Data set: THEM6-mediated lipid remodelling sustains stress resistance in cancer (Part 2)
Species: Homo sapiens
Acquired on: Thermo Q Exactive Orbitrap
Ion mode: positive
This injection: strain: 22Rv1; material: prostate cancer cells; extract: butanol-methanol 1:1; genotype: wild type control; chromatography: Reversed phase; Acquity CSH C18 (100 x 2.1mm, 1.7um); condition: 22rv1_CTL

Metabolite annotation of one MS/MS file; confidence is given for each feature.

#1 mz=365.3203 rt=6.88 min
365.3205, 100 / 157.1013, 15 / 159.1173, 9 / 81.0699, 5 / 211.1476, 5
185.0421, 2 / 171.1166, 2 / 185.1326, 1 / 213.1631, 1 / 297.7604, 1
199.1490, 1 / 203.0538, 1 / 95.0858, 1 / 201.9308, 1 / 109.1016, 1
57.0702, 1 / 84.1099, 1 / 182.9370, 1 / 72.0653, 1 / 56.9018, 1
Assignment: Ion formula probably C27H41+. Estimated probability 0.78.
Fragment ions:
- 365.3205 = precursor
- 213.1631 = C16H21+
- 211.1476 = C16H19+
- 199.1490 = C15H19+
- 185.1326 = C14H17+
- 171.1166 = C13H15+
- 159.1173 = C12H15+
- 157.1013 = C12H13+
- 109.1016 = C8H13+
- 95.0858 = C7H11+
- 81.0699 = C6H9+
- 57.0702 = C4H9+

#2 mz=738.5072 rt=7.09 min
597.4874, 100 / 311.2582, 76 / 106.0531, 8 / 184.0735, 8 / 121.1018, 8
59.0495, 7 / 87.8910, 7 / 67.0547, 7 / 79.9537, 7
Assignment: The ion is C41H73NO8P+. Estimated probability 0.99.
Fragment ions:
- 597.4874 = C39H65O4+
- 311.2582 = C19H35O3+
- 184.0735 = C5H15NO4P+
- 121.1018 = C9H13+
- 67.0547 = C5H7+
- 59.0495 = C3H7O+

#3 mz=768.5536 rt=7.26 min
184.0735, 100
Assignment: Ion formula probably C43H79NO8P+.
Fragment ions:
- 184.0735 = C5H15NO4P+

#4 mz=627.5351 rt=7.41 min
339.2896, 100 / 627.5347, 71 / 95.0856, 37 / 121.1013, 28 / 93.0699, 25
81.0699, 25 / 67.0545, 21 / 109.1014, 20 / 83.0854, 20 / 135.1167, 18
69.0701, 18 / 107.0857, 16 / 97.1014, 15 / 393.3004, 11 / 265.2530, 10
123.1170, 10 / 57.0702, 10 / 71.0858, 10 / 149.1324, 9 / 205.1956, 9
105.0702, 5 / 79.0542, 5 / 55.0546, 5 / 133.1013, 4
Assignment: Likely formula C41H72O5 ([M+H-H2O]+, ion C41H71O4+). Class: Glycerolipids. Estimated probability 0.98.
Fragment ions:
- 627.5347 = precursor
- 393.3004 = C24H41O4+
- 339.2896 = C21H39O3+
- 265.2530 = C18H33O+
- 205.1956 = C15H25+
- 149.1324 = C11H17+
- 135.1167 = C10H15+
- 133.1013 = C10H13+
- 123.1170 = C9H15+
- 121.1013 = C9H13+
- 109.1014 = C8H13+
- 107.0857 = C8H11+
- 105.0702 = C8H9+
- 97.1014 = C7H13+
- 95.0856 = C7H11+
- 93.0699 = C7H9+
- 83.0854 = C6H11+
- 81.0699 = C6H9+
- 79.0542 = C6H7+
- 71.0858 = C5H11+
- 69.0701 = C5H9+
- 67.0545 = C5H7+
- 57.0702 = C4H9+
- 55.0546 = C4H7+

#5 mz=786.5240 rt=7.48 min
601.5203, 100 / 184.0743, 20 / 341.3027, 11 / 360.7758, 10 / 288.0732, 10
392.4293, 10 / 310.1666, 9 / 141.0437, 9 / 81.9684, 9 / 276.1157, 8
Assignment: Likely formula C42H76NO10P ([M+H]+, ion C42H77NO10P+). Estimated probability 0.93.
Fragment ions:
- 601.5203 = C39H69O4+
- 184.0743 = C5H15NO4P+
